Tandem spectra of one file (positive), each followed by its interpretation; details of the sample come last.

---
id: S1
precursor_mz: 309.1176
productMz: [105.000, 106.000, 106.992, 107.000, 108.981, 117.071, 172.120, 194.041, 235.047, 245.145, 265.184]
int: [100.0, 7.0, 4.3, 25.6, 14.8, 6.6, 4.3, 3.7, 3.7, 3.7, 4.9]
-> Unknown. RT = 76 s Energy setting: 20.

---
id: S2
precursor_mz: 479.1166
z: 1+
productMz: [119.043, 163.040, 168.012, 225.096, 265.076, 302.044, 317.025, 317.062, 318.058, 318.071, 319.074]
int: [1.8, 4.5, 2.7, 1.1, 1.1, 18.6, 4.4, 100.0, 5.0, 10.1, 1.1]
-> The ion is C22H23O12+. RT = 20 s Energy setting: 20.
Assigned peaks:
- 317.062 C16H13O7+ (C6H10O5 lost)
- 163.040 C9H7O3+

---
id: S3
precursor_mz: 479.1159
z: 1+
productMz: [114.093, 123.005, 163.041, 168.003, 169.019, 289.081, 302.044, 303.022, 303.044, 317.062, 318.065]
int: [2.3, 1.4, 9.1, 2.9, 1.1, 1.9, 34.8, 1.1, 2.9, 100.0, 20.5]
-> The ion is C22H23O12+. Likely class: Flavonoids. RT = 18 s Energy setting: 20.
Assigned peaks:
- 317.062 C16H13O7+ (C6H10O5 lost)

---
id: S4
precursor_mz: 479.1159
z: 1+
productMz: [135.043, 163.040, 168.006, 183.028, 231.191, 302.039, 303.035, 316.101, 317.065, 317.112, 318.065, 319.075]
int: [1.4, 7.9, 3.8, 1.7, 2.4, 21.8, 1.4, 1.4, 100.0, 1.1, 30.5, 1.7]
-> The ion is C22H23O12+. RT = 18 s Energy setting: 20.
Assigned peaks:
- 317.065 C16H13O7+ (C6H10O5 lost)
- 163.040 C9H7O3+

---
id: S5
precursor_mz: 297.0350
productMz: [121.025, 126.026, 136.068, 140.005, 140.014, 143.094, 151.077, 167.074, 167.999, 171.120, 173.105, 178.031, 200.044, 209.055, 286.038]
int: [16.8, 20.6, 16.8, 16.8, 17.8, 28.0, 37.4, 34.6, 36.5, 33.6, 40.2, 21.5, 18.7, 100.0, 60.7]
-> No annotation. RT = 17 s Energy setting: 20.

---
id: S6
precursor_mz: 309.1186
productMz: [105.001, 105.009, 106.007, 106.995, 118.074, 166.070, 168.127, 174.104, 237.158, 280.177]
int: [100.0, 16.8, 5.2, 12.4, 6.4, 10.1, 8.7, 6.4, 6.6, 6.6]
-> Not annotated. RT = 75 s Energy setting: 20.

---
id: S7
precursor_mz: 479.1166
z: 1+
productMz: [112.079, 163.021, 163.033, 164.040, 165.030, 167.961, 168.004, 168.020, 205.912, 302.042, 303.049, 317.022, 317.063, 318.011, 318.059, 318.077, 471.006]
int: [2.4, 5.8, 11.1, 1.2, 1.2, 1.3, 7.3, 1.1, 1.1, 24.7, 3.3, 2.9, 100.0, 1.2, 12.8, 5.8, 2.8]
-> The ion is C22H23O12+. RT = 19 s Energy setting: 20.
Assigned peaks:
- 317.063 C16H13O7+ (C6H10O5 lost)

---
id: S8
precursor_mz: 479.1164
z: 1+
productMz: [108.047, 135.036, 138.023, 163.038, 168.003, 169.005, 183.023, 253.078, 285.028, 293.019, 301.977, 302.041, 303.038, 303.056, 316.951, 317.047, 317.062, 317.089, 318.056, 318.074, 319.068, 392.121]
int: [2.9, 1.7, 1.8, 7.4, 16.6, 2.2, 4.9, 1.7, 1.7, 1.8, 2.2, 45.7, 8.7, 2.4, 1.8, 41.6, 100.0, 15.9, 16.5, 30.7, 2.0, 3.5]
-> The ion is C22H23O12+. RT = 21 s Energy setting: 20.
Assigned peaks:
- 317.089 C13H17O9+ (C9H6O3 lost)
- 317.062 C16H13O7+ (C6H10O5 lost)
- 303.038 C11H11O10+ (C11H12O2 lost)
- 163.038 C9H7O3+

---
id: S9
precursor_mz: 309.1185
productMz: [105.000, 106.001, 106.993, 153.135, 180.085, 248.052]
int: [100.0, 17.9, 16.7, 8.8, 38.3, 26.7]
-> No annotation. RT = 75 s Energy setting: 20.

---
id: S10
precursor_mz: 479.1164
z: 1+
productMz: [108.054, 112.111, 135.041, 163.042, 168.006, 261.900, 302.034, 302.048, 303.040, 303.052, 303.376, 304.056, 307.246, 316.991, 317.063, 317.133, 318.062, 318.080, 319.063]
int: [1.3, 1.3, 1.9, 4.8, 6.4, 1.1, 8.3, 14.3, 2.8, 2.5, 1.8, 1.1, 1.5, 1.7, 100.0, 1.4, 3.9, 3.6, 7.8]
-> The ion is C22H23O12+. RT = 21 s Energy setting: 20.
Assigned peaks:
- 317.063 C16H13O7+ (C6H10O5 lost)

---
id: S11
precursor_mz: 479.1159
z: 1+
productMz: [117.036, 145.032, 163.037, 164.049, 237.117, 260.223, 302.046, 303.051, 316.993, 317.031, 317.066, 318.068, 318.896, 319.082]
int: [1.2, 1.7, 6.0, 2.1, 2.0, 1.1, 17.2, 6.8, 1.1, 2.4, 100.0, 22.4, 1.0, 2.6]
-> The ion is C22H23O12+. RT = 19 s Energy setting: 20.
Assigned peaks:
- 317.066 C16H13O7+ (C6H10O5 lost)

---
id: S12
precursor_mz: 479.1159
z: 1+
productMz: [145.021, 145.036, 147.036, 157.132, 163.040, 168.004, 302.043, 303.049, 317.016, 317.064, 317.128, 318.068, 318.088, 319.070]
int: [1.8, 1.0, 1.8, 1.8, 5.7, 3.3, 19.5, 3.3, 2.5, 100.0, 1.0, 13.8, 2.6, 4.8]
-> The ion is C22H23O12+. RT = 17 s Energy setting: 20.
Assigned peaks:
- 317.064 C16H13O7+ (C6H10O5 lost)
- 163.040 C9H7O3+

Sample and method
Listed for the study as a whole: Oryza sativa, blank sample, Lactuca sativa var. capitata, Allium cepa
Instrument: Waters Xevo G2 Q-Tof
Sample: organism: Sesamum indicum; growth med: soil (promix and vermiculite); tissue: leaf, stem
Dataset: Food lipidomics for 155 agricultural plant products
